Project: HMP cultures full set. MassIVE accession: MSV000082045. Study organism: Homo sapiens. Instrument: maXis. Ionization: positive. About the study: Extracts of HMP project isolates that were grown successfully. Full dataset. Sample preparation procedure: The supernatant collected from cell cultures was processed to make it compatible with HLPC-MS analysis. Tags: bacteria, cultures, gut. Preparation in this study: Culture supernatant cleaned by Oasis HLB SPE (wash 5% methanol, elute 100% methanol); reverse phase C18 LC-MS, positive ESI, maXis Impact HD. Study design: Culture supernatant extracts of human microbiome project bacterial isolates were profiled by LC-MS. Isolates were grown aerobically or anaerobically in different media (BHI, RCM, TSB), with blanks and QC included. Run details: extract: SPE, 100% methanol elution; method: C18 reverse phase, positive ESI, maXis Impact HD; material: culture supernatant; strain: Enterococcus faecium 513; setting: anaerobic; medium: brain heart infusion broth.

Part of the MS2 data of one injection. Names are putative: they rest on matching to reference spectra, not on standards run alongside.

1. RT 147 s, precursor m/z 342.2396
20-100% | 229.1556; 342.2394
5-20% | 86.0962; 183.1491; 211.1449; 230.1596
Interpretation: Level 2: diprotin A | C17H31N3O4 | [M+H]+ | CCC(C)C(N)C(=O)N1CCCC1C(=O)NC(C(=O)O)C(C)CC No standard was run, so an isomer is possible. Belongs to Carboxylic acids and derivatives.
Annotated peaks: 86.0962 = C5H12N+ | 183.1491 = C10H19N2O+ | 211.1449 = C11H19N2O2+ | 229.1556 = C11H21N2O3+ | 342.2394 = C17H32N3O4+ precursor

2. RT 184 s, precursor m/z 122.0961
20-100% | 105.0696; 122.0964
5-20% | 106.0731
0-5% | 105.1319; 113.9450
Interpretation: The ion is C8H12N+. Confidence 1.00.
Annotated peaks: 105.0696 = C8H9+ | 122.0964 = C8H12N+ precursor

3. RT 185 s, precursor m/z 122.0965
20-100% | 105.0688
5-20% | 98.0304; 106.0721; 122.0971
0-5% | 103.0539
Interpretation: The ion is C8H12N+. Class: Benzene and substituted derivatives. Confidence 1.00.
Annotated peaks: 105.0688 = C8H9+ | 122.0971 = C8H12N+ precursor

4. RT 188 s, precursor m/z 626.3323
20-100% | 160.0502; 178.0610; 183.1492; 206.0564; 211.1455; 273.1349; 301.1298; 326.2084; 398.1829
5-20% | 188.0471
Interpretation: Likely formula C31H43N7O7 ([M+H]+, ion C31H44N7O7+). Class: Carboxylic acids and derivatives. Confidence 0.96.
Annotated peaks: 160.0502 = C8H6N3O+ | 178.0610 = C8H8N3O2+ | 183.1492 = C10H19N2O+ | 188.0471 = C11H8O3+• | 206.0564 = C9H8N3O3+ | 273.1349 = C14H17N4O2+ | 301.1298 = C15H17N4O3+ | 398.1829 = C20H24N5O4+

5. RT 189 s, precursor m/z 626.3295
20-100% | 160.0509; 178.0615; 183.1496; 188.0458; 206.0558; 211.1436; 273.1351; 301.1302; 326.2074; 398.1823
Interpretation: Likely formula C31H43N7O7 ([M+H]+, ion C31H44N7O7+). Class: Carboxylic acids and derivatives. Confidence 0.96.
Annotated peaks: 160.0509 = C8H6N3O+ | 178.0615 = C8H8N3O2+ | 183.1496 = C10H19N2O+ | 188.0458 = C9H6N3O2+ | 206.0558 = C9H8N3O3+ | 211.1436 = C11H19N2O2+ | 398.1823 = C20H24N5O4+

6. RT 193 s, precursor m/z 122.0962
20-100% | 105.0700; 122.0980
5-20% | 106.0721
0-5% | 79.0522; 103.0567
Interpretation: The ion is C8H12N+. Confidence 1.00.
Annotated peaks: 105.0700 = C8H9+

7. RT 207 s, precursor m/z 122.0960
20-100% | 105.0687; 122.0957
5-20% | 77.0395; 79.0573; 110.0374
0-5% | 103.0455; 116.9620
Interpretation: The ion is C8H12N+. Class: Benzene and substituted derivatives. Confidence 1.00.
Annotated peaks: 77.0395 = C6H5+ | 105.0687 = C8H9+ | 122.0957 = C8H12N+ precursor

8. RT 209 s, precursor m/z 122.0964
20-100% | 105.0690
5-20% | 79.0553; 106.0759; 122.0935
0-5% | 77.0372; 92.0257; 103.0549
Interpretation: The ion is C8H12N+. Confidence 1.00.
Annotated peaks: 105.0690 = C8H9+

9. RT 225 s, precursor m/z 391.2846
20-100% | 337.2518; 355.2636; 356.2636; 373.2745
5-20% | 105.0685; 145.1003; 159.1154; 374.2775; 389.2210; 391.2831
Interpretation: The ion is C24H39O4+. Class: Steroids and steroid derivatives. Confidence 1.00.
Annotated peaks: 105.0685 = C8H9+ | 145.1003 = C11H13+ | 159.1154 = C12H15+ | 337.2518 = C24H33O+ | 355.2636 = C24H35O2+ | 373.2745 = C24H37O3+ | 391.2831 = C24H39O4+ precursor

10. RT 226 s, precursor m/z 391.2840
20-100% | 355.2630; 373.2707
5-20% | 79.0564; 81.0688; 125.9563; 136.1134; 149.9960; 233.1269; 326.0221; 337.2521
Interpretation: The ion is C24H39O4+. Confidence 1.00.
Annotated peaks: 81.0688 = C6H9+ | 337.2521 = C24H33O+ | 355.2630 = C24H35O2+ | 373.2707 = C24H37O3+

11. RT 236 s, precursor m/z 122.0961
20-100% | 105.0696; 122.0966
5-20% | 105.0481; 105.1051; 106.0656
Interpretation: Likely formula C8H11N ([M+H]+, ion C8H12N+). Class: Benzene and substituted derivatives. Confidence 0.96.
Ranked candidates for C8H11N [M+H]+: Phenethylamine, NCCc1ccccc1 0.36 | other 0.64
Annotated peaks: 105.0696 = C8H9+ | 106.0656 = C7H8N+ | 122.0966 = C8H12N+ precursor

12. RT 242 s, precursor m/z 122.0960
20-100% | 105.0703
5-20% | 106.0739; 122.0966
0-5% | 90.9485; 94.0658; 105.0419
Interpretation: The ion is C8H12N+. Class: Benzene and substituted derivatives. Confidence 0.99.
Annotated peaks: 105.0703 = C8H9+ | 122.0966 = C8H12N+ precursor

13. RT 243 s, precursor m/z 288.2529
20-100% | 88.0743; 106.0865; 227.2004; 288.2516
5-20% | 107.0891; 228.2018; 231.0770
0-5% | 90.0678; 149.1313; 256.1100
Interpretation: Lauryl diethanolamide, CCCCCCCCCCCC(=O)N(CCO)CCO or a close isomer (C16H33NO3, [M+H]+). Class: Fatty Acyls. Confidence 0.96.
Ranked candidates for C16H33NO3 [M+H]+: Lauryl diethanolamide, CCCCCCCCCCCC(=O)N(CCO)CCO 0.15 | other 0.85
Annotated peaks: 88.0743 = C4H10NO+ | 106.0865 = C4H12NO2+ | 149.1313 = C11H17+ | 227.2004 = C14H27O2+ | 288.2516 = C16H34NO3+ precursor

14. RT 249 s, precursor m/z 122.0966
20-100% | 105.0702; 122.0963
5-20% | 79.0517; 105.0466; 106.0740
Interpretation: The ion is C8H12N+. Class: Benzene and substituted derivatives. Confidence 1.00.
Annotated peaks: 105.0702 = C8H9+ | 122.0963 = C8H12N+ precursor

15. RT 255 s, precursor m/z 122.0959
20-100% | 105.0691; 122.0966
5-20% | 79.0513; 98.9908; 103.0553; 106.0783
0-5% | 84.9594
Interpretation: The ion is C8H12N+. Class: Benzene and substituted derivatives. Confidence 1.00.
Annotated peaks: 105.0691 = C8H9+ | 122.0966 = C8H12N+ precursor

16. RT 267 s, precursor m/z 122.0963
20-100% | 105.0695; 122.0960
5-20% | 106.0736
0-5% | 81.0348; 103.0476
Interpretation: The ion is C8H12N+. Confidence 0.99.
Annotated peaks: 105.0695 = C8H9+ | 122.0960 = C8H12N+ precursor

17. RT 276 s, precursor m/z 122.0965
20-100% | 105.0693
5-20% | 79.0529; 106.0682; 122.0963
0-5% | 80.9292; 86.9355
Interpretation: The ion is C8H12N+. Class: Benzene and substituted derivatives. Confidence 1.00.
Annotated peaks: 79.0529 = C6H7+ | 105.0693 = C8H9+ | 122.0963 = C8H12N+ precursor

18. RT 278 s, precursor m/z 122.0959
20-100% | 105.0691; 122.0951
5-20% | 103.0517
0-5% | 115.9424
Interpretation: The ion is C8H12N+. Confidence 1.00.
Annotated peaks: 105.0691 = C8H9+ | 122.0951 = C8H12N+ precursor

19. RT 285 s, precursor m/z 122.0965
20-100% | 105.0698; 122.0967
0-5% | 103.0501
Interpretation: The ion is C8H12N+. Confidence 1.00.
Annotated peaks: 105.0698 = C8H9+ | 122.0967 = C8H12N+ precursor

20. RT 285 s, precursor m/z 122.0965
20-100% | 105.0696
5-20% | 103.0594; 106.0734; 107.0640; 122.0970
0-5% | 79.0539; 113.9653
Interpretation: The ion is C8H12N+. Class: Benzene and substituted derivatives. Confidence 1.00.
Annotated peaks: 105.0696 = C8H9+ | 122.0970 = C8H12N+ precursor
